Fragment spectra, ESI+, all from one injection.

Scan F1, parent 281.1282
281.1279; 1000 <precursor> / 279.2315; 21 / 279.1113; 19 / 253.1337; 14 / 222.0910; 12 <C15H12NO+ loss of C2H5NO> / 189.0654; 13 <C10H9N2O2+ loss of C7H8> / 160.0754; 42 <C10H10NO+> / 148.0390; 57 <C8H6NO2+> / 146.0233; 12 / 135.1169; 12 / 135.0998; 23 / 134.0963; 267 <C9H12N+> / 132.0805; 14 / 131.0491; 12 <C9H7O+> / 123.1169; 21 / 121.1014; 19 / 121.0478; 40 / 120.0444; 522 <C7H6NO+> / 109.1014; 27 / 107.0856; 14 / 105.0701; 15 / 95.0859; 47 / 93.0702; 12 / 91.0545; 30 <C7H7+> / 83.0860; 12 / 81.0704; 51 / 69.0706; 18 / 67.0549; 32
Annotation: Formula C17H16N2O2, ion [M+H]+. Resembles cyclopeptine (c1ccc(CC2C(=O)Nc3ccccc3C(=O)N2C)cc1) but not peak for peak; possibly an isomer. tR 324 s.

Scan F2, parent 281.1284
281.1279; 1000 <precursor> / 279.1125; 29 / 253.1328; 13 / 250.0859; 12 <C16H12NO2+ loss of CH5N> / 189.0660; 19 <C10H9N2O2+ (piece *C1C(=O)Nc2ccccc2C(=O)N1C)> / 160.0753; 36 <C10H10NO+> / 148.0390; 62 <C8H6NO2+> / 146.0237; 13 / 135.0997; 24 / 134.0963; 292 <C9H12N+> / 132.0803; 15 / 131.0490; 16 <C9H7O+> / 121.0478; 47 / 120.0444; 554 <C7H6NO+> / 109.1012; 17 / 95.0859; 33 / 91.0545; 25 <C7H7+ benzyl/tropylium> / 81.0705; 35 / 67.0549; 20
Annotation: [M+H]+, C17H16N2O2, CN1C(=O)c2ccccc2NC(=O)C1Cc1ccccc1, cyclopeptine [level 2]. tR 328 s.

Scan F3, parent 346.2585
271.2014; 754 / 193.1228; 422 / 189.1119; 453 <C9H17O4+> / 172.1330; 953 <C9H18NO2+> / 160.1330; 958 <C8H18NO2+> / 149.0960; 435 <C10H13O+> / 147.1166; 442 <C11H15+> / 139.1115; 729 <C9H15O+> / 133.1009; 436 <C10H13+> / 125.0962; 909 <C8H13O+> / 121.1013; 950 / 119.0855; 354 <C9H11+> / 109.1014; 858 <C8H13+> / 107.0857; 555 <C8H11+> / 97.1017; 635 <C7H13+> / 95.0859; 898 <C7H11+> / 93.0703; 861 <C7H9+> / 91.0547; 446 <C7H7+> / 86.0970; 688 / 83.0860; 972 <C6H11+> / 81.0704; 865 <C6H9+> / 81.0341; 674 <C5H5O+> / 79.0548; 442 <C6H7+> / 71.0498; 384 <C4H7O+> / 71.0135; 358 <C3H3O2+> / 69.0706; 624 <C5H9+> / 67.0549; 1000 <C5H7+> / 55.0550; 508 <C4H7+>
Annotation: The ion is C18H36NO5+. tR 329 s.

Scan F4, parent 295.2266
295.2261; 498 <precursor> / 277.2156; 946 / 165.1272; 223 <C11H17O+> / 163.1117; 222 <C11H15O+> / 161.1325; 271 <C12H17+> / 151.1117; 486 <C10H15O+> / 149.1323; 291 <C11H17+> / 147.1169; 246 <C11H15+> / 135.1167; 417 / 133.1012; 297 <C10H13+> / 125.0962; 548 <C8H13O+> / 123.1168; 255 <C9H15+> / 121.1013; 460 / 119.0857; 279 <C9H11+> / 109.1014; 717 <C8H13+> / 107.0858; 475 <C8H11+> / 105.0702; 353 <C8H9+> / 99.0808; 752 <C6H11O+> / 97.1015; 449 <C7H13+> / 95.0859; 1000 <C7H11+> / 93.0703; 551 <C7H9+> / 83.0861; 501 <C6H11+> / 81.0705; 951 <C6H9+> / 79.0548; 267 <C6H7+> / 71.0862; 638 <C5H11+> / 69.0706; 359 <C5H9+> / 67.0550; 860 <C5H7+> / 55.0550; 196 <C4H7+>
Annotation: The ion is C18H31O3+. tR 329 s.

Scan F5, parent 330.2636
277.2159; 60 <C18H29O2+ loss of 2 H2O + NH3> / 269.2662; 74 / 268.2631; 330 <C17H34NO+ loss of CH2O3> / 161.1331; 34 / 155.1068; 44 <C9H15O2+> / 149.1324; 47 <C11H17+> / 149.0596; 699 <C9H9O2+> / 135.1160; 38 / 133.1014; 44 <C10H13+> / 133.0682; 69 / 125.0962; 46 <C8H13O+> / 123.1166; 35 / 121.1014; 46 / 109.1014; 107 <C8H13+> / 107.0860; 60 <C8H11+> / 99.0809; 33 / 97.1015; 35 / 95.0859; 104 <C7H11+> / 93.0704; 42 <C7H9+> / 83.0861; 70 <C6H11+> / 81.0705; 116 <C6H9+> / 75.0640; 49 / 74.0607; 1000 / 71.0861; 41 <C5H11+> / 69.0707; 54 <C5H9+> / 67.0549; 82 <C5H7+> / 60.0451; 77 / 59.9499; 35
Annotation: The ion is C18H36NO4+. tR 331 s.

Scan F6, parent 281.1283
281.1280; 1000 <precursor> / 279.2311; 16 / 279.1120; 15 / 253.1325; 14 / 189.0646; 18 / 160.0755; 33 <C10H10NO+> / 148.0391; 48 <C8H6NO2+> / 137.1320; 18 / 135.1165; 21 / 135.1002; 19 / 134.0963; 265 <C9H12N+> / 133.1013; 18 / 123.1167; 34 / 121.1011; 24 / 121.0480; 35 / 120.0445; 534 <C7H6NO+> / 109.1014; 53 / 107.0859; 18 / 97.1016; 27 / 95.0858; 100 / 93.0700; 19 / 91.0545; 31 <C7H7+> / 83.0860; 30 / 81.0704; 95 / 71.0862; 22 / 69.0705; 35 / 67.0549; 65 / 57.0707; 26
Annotation: [M+H]+ of C17H16N2O2. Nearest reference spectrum cyclopeptine, CN1C(=O)c2ccccc2NC(=O)C1Cc1ccccc1; the fit is partial, so an isomer is as likely. tR 335 s.

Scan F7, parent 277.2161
277.2156; 993 <precursor> / 259.2055; 130 <C18H27O+ loss of H2O> / 163.1477; 169 <C12H19+> / 161.1320; 158 <C12H17+> / 159.1165; 114 <C12H15+> / 149.1323; 515 <C11H17+> / 147.1166; 221 <C11H15+> / 145.1006; 106 <C11H13+> / 136.1202; 110 / 135.1167; 1000 / 133.1010; 282 <C10H13+> / 132.0807; 112 / 123.1169; 199 <C9H15+> / 121.1013; 938 / 119.0857; 171 <C9H11+> / 109.1014; 372 <C8H13+> / 107.0858; 694 <C8H11+> / 105.0700; 132 <C8H9+> / 99.0808; 102 <C6H11O+> / 97.1014; 152 <C7H13+> / 95.0859; 618 <C7H11+> / 93.0703; 923 <C7H9+> / 91.0546; 165 <C7H7+> / 83.0860; 180 <C6H11+> / 81.0704; 707 <C6H9+> / 79.0548; 445 <C6H7+> / 69.0706; 307 <C5H9+> / 67.0549; 440 <C5H7+>
Annotation: The ion is C18H29O2+. tR 341 s.

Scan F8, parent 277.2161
277.2158; 811 <precursor> / 259.2056; 122 <C18H27O+ loss of H2O> / 163.1476; 182 <C12H19+> / 161.1324; 163 <C12H17+> / 149.1323; 453 <C11H17+> / 147.1167; 264 <C11H15+> / 137.1324; 193 <C10H17+> / 135.1167; 1000 / 133.1012; 339 <C10H13+> / 131.0856; 116 <C10H11+> / 123.1169; 270 <C9H15+> / 121.1012; 833 / 121.0649; 114 <C8H9O+> / 120.0445; 112 / 119.0857; 195 <C9H11+> / 119.0494; 134 <C8H7O+> / 109.1014; 386 <C8H13+> / 107.0857; 643 <C8H11+> / 105.0700; 172 <C8H9+> / 97.1014; 121 <C7H13+> / 95.0859; 790 <C7H11+> / 93.0703; 899 <C7H9+> / 91.0545; 180 <C7H7+> / 83.0860; 178 <C6H11+> / 81.0704; 949 <C6H9+> / 79.0548; 372 <C6H7+> / 69.0706; 233 <C5H9+> / 67.0549; 551 <C5H7+>
Annotation: The ion is C18H29O2+. tR 348 s.

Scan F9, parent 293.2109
293.2105; 1000 <precursor> / 277.2154; 41 / 275.1999; 120 / 159.1166; 39 <C12H15+> / 151.1115; 43 <C10H15O+> / 149.1324; 38 <C11H17+> / 147.1165; 69 <C11H15+> / 145.1009; 47 <C11H13+> / 135.1167; 66 / 133.1010; 79 <C10H13+> / 131.0854; 46 <C10H11+> / 125.0963; 42 <C8H13O+> / 121.1012; 105 / 119.0857; 68 <C9H11+> / 109.1013; 61 <C8H13+> / 107.0857; 118 <C8H11+> / 105.0701; 73 <C8H9+> / 99.0807; 38 <C6H11O+> / 97.1014; 40 <C7H13+> / 95.0859; 104 <C7H11+> / 95.0496; 38 <C6H7O+> / 93.0703; 114 <C7H9+> / 91.0545; 44 <C7H7+> / 83.0860; 56 <C6H11+> / 81.0704; 130 <C6H9+> / 79.0547; 58 <C6H7+> / 69.0706; 74 <C5H9+> / 67.0549; 88 <C5H7+>
Annotation: The ion is C18H29O3+. tR 348 s.

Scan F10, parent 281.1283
281.1280; 1000 <precursor> / 189.0656; 17 <C10H9N2O2+ loss of C7H8> / 160.0757; 29 <C10H10NO+> / 148.0390; 55 <C8H6NO2+> / 147.1168; 17 / 137.1324; 25 / 135.1167; 18 / 135.1002; 21 / 134.0963; 277 <C9H12N+> / 133.1011; 17 / 123.1169; 36 / 121.1014; 28 / 121.0479; 37 / 120.0445; 562 <C7H6NO+> / 109.1014; 56 / 107.0856; 19 / 105.0703; 16 / 97.1015; 29 / 95.0859; 95 / 93.0703; 18 / 91.0546; 35 <C7H7+> / 83.0861; 45 / 81.0704; 94 / 71.0862; 26 / 69.0706; 40 / 67.0549; 62 / 59.9245; 16 / 57.0706; 37
Annotation: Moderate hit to cyclopeptine, N1C(=O)C(Cc2ccccc2)N(C)C(=O)c2ccccc21; C17H16N2O2 as [M+H]+. The formula is firmer than the structure. tR 350 s.

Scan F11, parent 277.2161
277.2159; 516 <precursor> / 249.1675; 111 / 163.1477; 130 <C12H19+> / 161.1323; 147 <C12H17+> / 159.1167; 115 <C12H15+> / 149.1325; 305 <C11H17+> / 147.1166; 209 <C11H15+> / 137.1324; 200 <C10H17+> / 135.1167; 529 / 133.1011; 279 <C10H13+> / 132.0807; 171 / 123.1169; 350 <C9H15+> / 121.1013; 512 / 120.0446; 142 / 119.0857; 164 <C9H11+> / 109.1015; 501 <C8H13+> / 107.0858; 428 <C8H11+> / 106.0734; 237 / 105.0702; 538 <C8H9+> / 97.1016; 126 <C7H13+> / 95.0859; 1000 <C7H11+> / 93.0703; 484 <C7H9+> / 91.0546; 161 <C7H7+> / 83.0861; 191 <C6H11+> / 81.0705; 988 <C6H9+> / 79.0548; 284 <C6H7+> / 69.0706; 220 <C5H9+> / 67.0550; 616 <C5H7+>
Annotation: The ion is C18H29O2+. tR 352 s.

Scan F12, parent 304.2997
304.2994; 1000 <precursor> / 244.1702; 13 / 213.2399; 24 / 212.2370; 206 <C14H30N+ loss of C7H8> / 177.0656; 8 / 146.0237; 6 / 95.0859; 5 / 92.0579; 16 / 91.0547; 211 <C7H7+> / 58.0659; 60 <C3H8N+>
Annotation: [M]+ of C21H38N: Benzododecinium, CCCCCCCCCCCC[N+](C)(C)Cc1ccccc1, or an isomer much like it. tR 352 s.
Ranked candidates for C21H38N [M]+: Benzododecinium, CCCCCCCCCCCC[N+](C)(C)Cc1ccccc1: 47% | not listed: 53%

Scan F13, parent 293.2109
293.2105; 235 <precursor> / 247.2417; 251 / 207.2104; 732 <C15H27+ loss of C3H2O3> / 177.1634; 274 <C13H21+> / 177.1276; 323 <C12H17O+> / 163.1479; 485 <C12H19+> / 163.1114; 309 <C11H15O+> / 149.1323; 691 <C11H17+> / 149.0960; 489 <C10H13O+> / 137.1324; 297 <C10H17+> / 135.1167; 562 / 133.1010; 214 <C10H13+> / 125.0961; 396 <C8H13O+> / 123.1169; 516 <C9H15+> / 121.1013; 596 / 111.1171; 229 <C8H15+> / 109.1014; 937 <C8H13+> / 107.0858; 540 <C8H11+> / 97.1015; 524 <C7H13+> / 95.0859; 1000 <C7H11+> / 93.0704; 355 <C7H9+> / 85.1017; 249 <C6H13+> / 83.0860; 621 <C6H11+> / 81.0704; 790 <C6H9+> / 71.0862; 526 <C5H11+> / 69.0706; 771 <C5H9+> / 67.0549; 258 <C5H7+> / 57.0707; 638 <C4H9+>
Annotation: The ion is C18H29O3+. tR 356 s.

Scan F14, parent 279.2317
279.2318; 201 <precursor> / 173.1324; 98 / 159.1169; 54 / 151.1481; 75 <C11H19+> / 149.1322; 89 <C11H17+> / 148.0392; 62 / 147.1165; 73 <C11H15+> / 137.1324; 226 <C10H17+> / 135.1168; 115 / 134.0963; 292 / 133.1011; 58 <C10H13+> / 132.0806; 81 / 123.1169; 341 <C9H15+> / 121.1012; 114 / 120.0445; 683 / 119.0857; 52 <C9H11+> / 109.1014; 420 <C8H13+> / 107.0859; 100 <C8H11+> / 97.1016; 77 <C7H13+> / 96.0893; 76 / 95.0860; 937 <C7H11+> / 93.0702; 83 <C7H9+> / 91.0547; 93 <C7H7+> / 83.0861; 106 <C6H11+> / 82.0738; 56 / 81.0704; 1000 <C6H9+> / 69.0706; 128 <C5H9+> / 67.0549; 642 <C5H7+>
Annotation: The ion is C18H31O2+. tR 356 s.

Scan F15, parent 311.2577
207.2105; 948 <C15H27+> / 177.1634; 178 <C13H21+> / 177.1273; 277 / 167.1065; 234 <C10H15O2+> / 163.1479; 447 <C12H19+> / 163.1115; 290 <C11H15O+> / 151.1481; 169 <C11H19+> / 149.1324; 782 <C11H17+> / 149.0959; 380 <C10H13O+> / 137.1325; 285 <C10H17+> / 135.1167; 517 / 125.0961; 291 <C8H13O+> / 123.1169; 489 <C9H15+> / 121.1013; 435 / 111.1169; 264 <C8H15+> / 109.1014; 1000 <C8H13+> / 107.0858; 344 <C8H11+> / 97.1015; 418 <C7H13+> / 95.0859; 810 <C7H11+> / 93.0703; 204 <C7H9+> / 85.1017; 211 <C6H13+> / 83.0861; 530 <C6H11+> / 81.0704; 557 <C6H9+> / 71.0862; 597 <C5H11+> / 69.0706; 691 <C5H9+> / 67.0549; 169 <C5H7+> / 57.0707; 594 <C4H9+> / 55.0550; 165 <C4H7+>
Annotation: The ion is C19H35O3+. tR 356 s.

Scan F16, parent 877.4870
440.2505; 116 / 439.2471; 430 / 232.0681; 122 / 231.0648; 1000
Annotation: Not annotated. tR 359 s.

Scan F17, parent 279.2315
279.2315; 168 <precursor> / 209.1534; 43 <C13H21O2+ loss of C5H10> / 195.1380; 43 <C12H19O2+ loss of C6H12> / 191.1427; 41 <C13H19O+ loss of C5H12O> / 187.1482; 53 / 173.1323; 111 / 163.1479; 44 <C12H19+> / 159.1169; 55 / 151.1477; 61 <C11H19+> / 149.1321; 84 <C11H17+> / 147.1168; 44 <C11H15+> / 137.1323; 200 <C10H17+> / 135.1166; 90 / 131.0855; 42 <C10H11+> / 123.1168; 326 <C9H15+> / 121.1012; 102 / 120.0445; 42 / 109.1014; 472 <C8H13+> / 107.0857; 65 <C8H11+> / 96.0892; 87 / 95.0859; 948 <C7H11+> / 93.0703; 70 <C7H9+> / 83.0860; 82 <C6H11+> / 82.0736; 40 / 81.0704; 1000 <C6H9+> / 79.0546; 39 / 69.0706; 99 <C5H9+> / 67.0549; 623 <C5H7+>
Annotation: The ion is C18H31O2+. tR 363 s.

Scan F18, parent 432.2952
223.1330; 70 <C13H19O3+> / 199.1327; 134 <C11H19O3+> / 181.1222; 317 <C11H17O2+> / 139.1114; 77 <C9H15O+> / 135.1165; 151 / 133.1011; 55 <C10H13+> / 132.1019; 1000 <C6H14NO2+> / 125.0963; 68 <C8H13O+> / 121.1014; 78 / 119.0857; 64 <C9H11+> / 114.0914; 62 <C6H12NO+> / 109.1015; 118 <C8H13+> / 107.0859; 84 <C8H11+> / 105.0701; 70 <C8H9+> / 97.1014; 59 <C7H13+> / 95.0859; 135 <C7H11+> / 95.0494; 69 <C6H7O+> / 93.0704; 139 <C7H9+> / 91.0546; 54 <C7H7+> / 87.0444; 102 <C4H7O2+> / 86.0969; 664 <C5H12N+> / 83.0860; 72 <C6H11+> / 81.0705; 174 <C6H9+> / 79.0547; 98 <C6H7+> / 73.0291; 559 <C3H5O2+> / 71.0134; 88 <C3H3O2+> / 69.0705; 90 <C5H9+> / 67.0549; 117 <C5H7+>
Annotation: Likely formula C22H41NO7 ([M+H]+, ion C22H42NO7+). tR 365 s.
Ranked candidates for C22H41NO7 [M+H]+: CC(C)CC(NC(=O)CCCCCCCC(C)OC1OC(C)C(O)CC1O)C(=O)O (in silico): 12% | CCC(C)C(NC(=O)CCCCCCCC(C)OC1OC(C)C(O)CC1O)C(=O)O (in silico): 3% | not listed: 85%

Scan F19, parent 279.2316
279.2316; 172 <precursor> / 195.1377; 47 <C12H19O2+ loss of C6H12> / 191.1417; 51 / 187.1481; 44 / 177.1272; 46 <C12H17O+> / 173.1324; 116 / 163.1116; 47 <C11H15O+> / 159.1168; 58 / 151.1478; 57 <C11H19+> / 149.1322; 75 <C11H17+> / 147.1165; 59 <C11H15+> / 137.1325; 190 <C10H17+> / 135.1169; 111 / 133.1015; 59 <C10H13+> / 131.0854; 51 <C10H11+> / 123.1169; 303 <C9H15+> / 121.1012; 100 / 120.0444; 57 / 109.1014; 424 <C8H13+> / 107.0857; 98 <C8H11+> / 96.0892; 58 / 95.0860; 1000 <C7H11+> / 93.0703; 71 <C7H9+> / 83.0861; 87 <C6H11+> / 82.0738; 54 / 81.0705; 873 <C6H9+> / 69.0706; 96 <C5H9+> / 67.0549; 611 <C5H7+>
Annotation: The ion is C18H31O2+. tR 367 s.

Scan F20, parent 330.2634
279.2318; 127 / 149.1323; 126 <C11H17+> / 147.1167; 146 <C11H15+> / 139.1115; 151 <C9H15O+> / 137.1324; 189 <C10H17+> / 135.1167; 185 / 133.1010; 169 <C10H13+> / 123.1169; 431 <C9H15+> / 121.1012; 169 / 119.0856; 115 <C9H11+> / 109.1014; 424 <C8H13+> / 107.0859; 218 <C8H11+> / 105.0703; 163 <C8H9+> / 97.1015; 108 <C7H13+> / 97.0651; 110 <C6H9O+> / 95.0859; 864 <C7H11+> / 93.0703; 417 <C7H9+> / 91.0547; 105 <C7H7+> / 85.0653; 113 <C5H9O+> / 83.0860; 181 <C6H11+> / 83.0496; 133 <C5H7O+> / 81.0704; 1000 <C6H9+> / 79.0548; 208 <C6H7+> / 74.0607; 445 / 69.0706; 395 <C5H9+> / 67.0549; 642 <C5H7+> / 57.0707; 141 <C4H9+> / 55.0551; 206 <C4H7+>
Annotation: The ion is C18H36NO4+. tR 369 s.

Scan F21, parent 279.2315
279.2312; 166 <precursor> / 209.1526; 52 / 195.1378; 48 <C12H19O2+ loss of C6H12> / 173.1327; 110 / 163.1115; 47 <C11H15O+> / 159.1170; 57 / 151.1481; 69 <C11H19+> / 149.1322; 98 <C11H17+> / 137.1324; 191 <C10H17+> / 135.1168; 100 / 134.0962; 46 / 133.1013; 54 <C10H13+> / 131.0858; 53 <C10H11+> / 123.1169; 292 <C9H15+> / 121.1014; 118 / 120.0444; 86 / 111.0806; 63 <C7H11O+> / 109.1014; 440 <C8H13+> / 107.0858; 87 <C8H11+> / 97.1017; 51 <C7H13+> / 96.0893; 77 / 95.0859; 1000 <C7H11+> / 93.0704; 95 <C7H9+> / 83.0860; 86 <C6H11+> / 82.0737; 56 / 81.0704; 995 <C6H9+> / 69.0706; 111 <C5H9+> / 67.0549; 617 <C5H7+>
Annotation: The ion is C18H31O2+. tR 370 s.

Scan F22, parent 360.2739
279.2314; 234 <C18H31O2+ loss of CH7NO3> / 277.2165; 99 <C18H29O2+ loss of CH9NO3> / 185.1178; 125 <C10H17O3+> / 167.1066; 180 <C10H15O2+> / 163.0751; 449 <C10H11O2+> / 149.1323; 136 <C11H17+> / 147.1168; 98 <C11H15+> / 139.1116; 174 <C9H15O+> / 137.1322; 250 <C10H17+> / 135.1166; 166 / 123.1170; 355 <C9H15+> / 121.1014; 208 / 119.0857; 126 <C9H11+> / 109.1013; 381 <C8H13+> / 107.0858; 169 <C8H11+> / 105.0703; 114 <C8H9+> / 105.0338; 101 <C7H5O+> / 99.0807; 100 <C6H11O+> / 97.1015; 106 <C7H13+> / 95.0859; 992 <C7H11+> / 93.0703; 213 <C7H9+> / 83.0861; 184 <C6H11+> / 81.0704; 1000 <C6H9+> / 79.0547; 136 <C6H7+> / 71.0862; 102 <C5H11+> / 69.0706; 220 <C5H9+> / 67.0549; 603 <C5H7+> / 55.0551; 110 <C4H7+>
Annotation: Likely formula C19H34O5 ([M+NH4]+, ion C19H38NO5+). tR 370 s.

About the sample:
Listed for the study as a whole: Alternaria sp. CIGOM4, Penicillium echinulatum CONTIG4, Biatriospora sp. CIGOM2, Penicillium sp. CIGOM10
MS platform: Q Exactive Plus
Run details: material: fungal solid rice culture extract; extract: methanol-chloroform 1:1, defatted with hexane
Dataset: SELECTED DEEP SEA SEDIMENT FUNGI CIGOM 20211012
Tags: marine fungi, deep-sea sediments, metabolomics
Accession: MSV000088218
